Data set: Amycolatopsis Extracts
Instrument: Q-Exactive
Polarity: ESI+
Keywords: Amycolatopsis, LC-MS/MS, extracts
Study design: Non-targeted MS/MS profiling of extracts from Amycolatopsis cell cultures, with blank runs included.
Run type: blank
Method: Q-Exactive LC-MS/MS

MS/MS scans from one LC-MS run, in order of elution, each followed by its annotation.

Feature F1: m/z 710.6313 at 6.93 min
strong (>30%): 411.347 [C25H47O4+] 437.362 [C27H49O4+] 577.519 [C37H69O4+]
medium (5-30%): 95.086 [C7H11+] 549.486 [C35H65O4+] 81.070 [C6H9+] 465.396 [C29H53O4+] 99.080 [C6H11O+] 83.086 [C6H11+] 493.427 [C31H57O4+] 521.454 [C33H61O4+] 109.101 [C8H13+] 97.101 [C7H13+] 638.545 509.224 530.079 202.994 171.931
What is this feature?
[M+NH4]+ of TG 40:1, C43H80O6 (rule-based lipid annotation).

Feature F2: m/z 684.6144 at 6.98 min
strong (>30%): 411.347 [C25H47O4+] 551.500 [C35H67O4+]
medium (5-30%): 95.086 [C7H11+] 439.379 [C27H51O4+] 383.315 [C23H43O4+] 99.081 [C6H11O+] 109.101 [C8H13+] 523.473 [C33H63O4+] 85.101 [C6H13+] 83.086 [C6H11+] 429.089 467.410 [C29H55O4+] 81.070 [C6H9+]
weak (<5%): 359.029 91.057 123.117 [C9H15+] 344.156 351.858
Which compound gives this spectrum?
Lipid: TG 38:0 (C41H78O6, [M+NH4]+).

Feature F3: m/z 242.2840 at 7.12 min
strong (>30%): 242.284 [C16H36N+ (precursor)]
weak (<5%): 85.101 [C6H13+] 116.018 146.001
Annotation?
Ion formula C16H36N+; adduct and structure open. Class: Organonitrogen compounds.

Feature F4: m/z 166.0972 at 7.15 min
strong (>30%): 124.087 [C6H10N3+ loss of C2H2O] 166.097 [C8H12N3O+ (precursor)]
medium (5-30%): 125.082 125.071 [C6H9N2O+ loss of C2H3N]
weak (<5%): 149.082
Which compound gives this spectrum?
Likely formula C8H11N3O ([M+H]+, ion C8H12N3O+).
Structure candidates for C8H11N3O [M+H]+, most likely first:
- N-(2,5-dimethylpyrimidin-4-yl)acetamide, CC(=O)Nc1nc(C)ncc1C (in silico) 9%
- CC(=O)Nc1cnc(C)nc1C (in silico) 4%
- CC(=O)Nc1nc(C)cnc1C (in silico) 4%
- none of these 83%

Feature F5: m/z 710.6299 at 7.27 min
strong (>30%): 411.348 [C25H47O4+] 437.363 [C27H49O4+] 577.519 [C37H69O4+] 99.081 [C6H11O+] 95.085 [C7H11+]
medium (5-30%): 97.101 [C7H13+] 109.101 [C8H13+] 135.116 [C10H15+] 81.070 [C6H9+] 85.101 [C6H13+] 239.237 [C16H31O+] 111.117 [C8H15+] 83.086 [C6H11+] 265.253 [C18H33O+] 121.101 [C9H13+] 93.070 [C7H9+] 538.548
weak (<5%): 617.834
Which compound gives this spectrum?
[M+NH4]+ of TG 40:1, C43H80O6 (rule-based lipid annotation). Only the total of carbons and double bonds is known.

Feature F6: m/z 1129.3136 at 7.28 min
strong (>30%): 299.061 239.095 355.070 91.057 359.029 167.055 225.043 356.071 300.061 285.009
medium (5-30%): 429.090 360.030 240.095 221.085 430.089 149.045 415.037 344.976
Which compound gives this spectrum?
No annotation.

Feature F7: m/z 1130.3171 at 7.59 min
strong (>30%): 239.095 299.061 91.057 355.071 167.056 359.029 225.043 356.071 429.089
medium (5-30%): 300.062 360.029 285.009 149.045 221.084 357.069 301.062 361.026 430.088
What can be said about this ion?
Not annotated.

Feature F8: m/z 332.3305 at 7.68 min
strong (>30%): 332.331 [C23H42N+ (precursor)] 91.054 [C7H7+]
medium (5-30%): 240.269 [C16H34N+ loss of C7H8] 149.059
Which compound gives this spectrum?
Ion formula C23H42N+; adduct and structure open.
